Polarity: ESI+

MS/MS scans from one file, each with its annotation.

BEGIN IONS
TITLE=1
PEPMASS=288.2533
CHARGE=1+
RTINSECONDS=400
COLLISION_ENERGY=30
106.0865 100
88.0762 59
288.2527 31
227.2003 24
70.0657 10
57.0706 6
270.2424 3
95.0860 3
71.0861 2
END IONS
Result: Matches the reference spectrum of Lauryl diethanolamide. Formula C16H33NO3, ion [M+H]+, structure CCCCCCCCCCCC(=O)N(CCO)CCO. Chain, branch and double-bond positions are not determined. Class: Lipids and lipid-like molecules / Fatty Acyls.
Peak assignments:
m/z 288.2527 C16H34NO3+ precursor
m/z 227.2003 C14H27O2+ (loss of C2H7NO)
m/z 106.0865 C4H12NO2+ (loss of C12H22O)
m/z 95.0860 C7H11+ (loss of C9H23NO3)
m/z 88.0762 C4H10NO+
m/z 71.0861 C5H11+
m/z 70.0657 C4H8N+
m/z 57.0706 C4H9+

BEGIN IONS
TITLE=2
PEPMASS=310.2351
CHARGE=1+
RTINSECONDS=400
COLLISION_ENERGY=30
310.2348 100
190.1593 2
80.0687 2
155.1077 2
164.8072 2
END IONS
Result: [M+Na]+ of C16H33NO3: Lauryl diethanolamide, CCCCCCCCCCCC(=O)N(CCO)CCO, or an isomer much like it. Likely class: Fatty Acyls. Another ion of the same compound would help confirm this.
Peak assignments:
m/z 310.2348 C16H33NNaO3+ precursor
m/z 190.1593 C13H20N+ (loss of C3H13NaO3)
m/z 155.1077 C9H15O2+ (loss of C7H18NNaO)

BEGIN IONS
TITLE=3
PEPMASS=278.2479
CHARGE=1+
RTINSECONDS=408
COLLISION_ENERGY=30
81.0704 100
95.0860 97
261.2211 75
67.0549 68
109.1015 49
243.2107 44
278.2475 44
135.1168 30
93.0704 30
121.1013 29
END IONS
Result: The ion is C18H32NO+. Likely class: Fatty Acyls.
Peak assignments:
m/z 278.2475 C18H32NO+ precursor
m/z 243.2107 C18H27+ (loss of H2O + NH3)
m/z 135.1168 C10H15+ (loss of C8H17NO)
m/z 121.1013 C9H13+ (loss of C9H19NO)
m/z 109.1015 C8H13+ (loss of C10H19NO)
m/z 95.0860 C7H11+ (loss of C11H21NO)
m/z 93.0704 C7H9+ (loss of C11H23NO)
m/z 81.0704 C6H9+ (loss of C12H23NO)
m/z 67.0549 C5H7+

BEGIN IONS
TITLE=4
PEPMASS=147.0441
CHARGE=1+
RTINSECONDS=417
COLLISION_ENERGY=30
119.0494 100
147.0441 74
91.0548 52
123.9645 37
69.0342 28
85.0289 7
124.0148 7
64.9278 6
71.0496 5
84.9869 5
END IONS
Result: The ion is C9H7O2+.
Peak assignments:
m/z 147.0441 C9H7O2+ precursor
m/z 119.0494 C8H7O+ (loss of CO)
m/z 91.0548 C7H7+ (loss of C2O2)

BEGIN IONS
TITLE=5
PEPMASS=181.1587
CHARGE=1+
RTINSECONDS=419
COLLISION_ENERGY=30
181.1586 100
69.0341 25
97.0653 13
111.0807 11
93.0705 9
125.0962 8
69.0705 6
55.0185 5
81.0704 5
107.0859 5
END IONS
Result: The ion is C12H21O+.
Peak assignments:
m/z 181.1586 C12H21O+ precursor
m/z 125.0962 C8H13O+ (loss of C4H8)
m/z 111.0807 C7H11O+ (loss of C5H10)
m/z 107.0859 C8H11+ (loss of C4H10O)
m/z 97.0653 C6H9O+ (loss of C6H12)
m/z 93.0705 C7H9+ (loss of C5H12O)
m/z 81.0704 C6H9+ (loss of C6H12O)
m/z 69.0705 C5H9+ (loss of C7H12O)
m/z 69.0341 C4H5O+ (loss of C8H16)
m/z 55.0185 C3H3O+ (loss of C9H18)

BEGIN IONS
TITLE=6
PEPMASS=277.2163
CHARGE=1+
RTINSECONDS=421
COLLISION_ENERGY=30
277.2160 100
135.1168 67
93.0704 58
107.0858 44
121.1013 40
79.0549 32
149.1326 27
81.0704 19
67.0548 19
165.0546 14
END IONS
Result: The ion is C18H29O2+. Likely class: Fatty Acyls.
Peak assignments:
m/z 277.2160 C18H29O2+ precursor
m/z 149.1326 C11H17+ (loss of C7H12O2)
m/z 135.1168 C10H15+ (loss of C8H14O2)
m/z 121.1013 C9H13+ (loss of C9H16O2)
m/z 107.0858 C8H11+ (loss of C10H18O2)
m/z 93.0704 C7H9+ (loss of C11H20O2)
m/z 81.0704 C6H9+ (loss of C12H20O2)
m/z 79.0549 C6H7+ (loss of C12H22O2)
m/z 67.0548 C5H7+

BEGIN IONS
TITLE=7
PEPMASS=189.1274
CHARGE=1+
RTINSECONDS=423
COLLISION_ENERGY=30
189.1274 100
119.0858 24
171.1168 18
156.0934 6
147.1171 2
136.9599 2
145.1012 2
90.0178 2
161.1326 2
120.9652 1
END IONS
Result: Likely formula C13H16O ([M+H]+, ion C13H17O+).
Peak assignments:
m/z 189.1274 C13H17O+ precursor
m/z 171.1168 C13H15+ (loss of H2O)
m/z 161.1326 C12H17+ (loss of CO)
m/z 156.0934 C12H12+•
m/z 147.1171 C11H15+ (loss of C2H2O)
m/z 145.1012 C11H13+ (loss of C2H4O)
m/z 119.0858 C9H11+ (loss of C4H6O)

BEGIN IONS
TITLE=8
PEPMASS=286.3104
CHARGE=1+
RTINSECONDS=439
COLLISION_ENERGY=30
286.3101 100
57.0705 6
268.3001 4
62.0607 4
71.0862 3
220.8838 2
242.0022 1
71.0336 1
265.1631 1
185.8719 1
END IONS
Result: Likely formula C18H39NO ([M+H]+, ion C18H40NO+).
Peak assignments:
m/z 286.3101 C18H40NO+ precursor
m/z 268.3001 C18H38N+ (loss of H2O)
m/z 71.0862 C5H11+
m/z 62.0607 C2H8NO+
m/z 57.0705 C4H9+
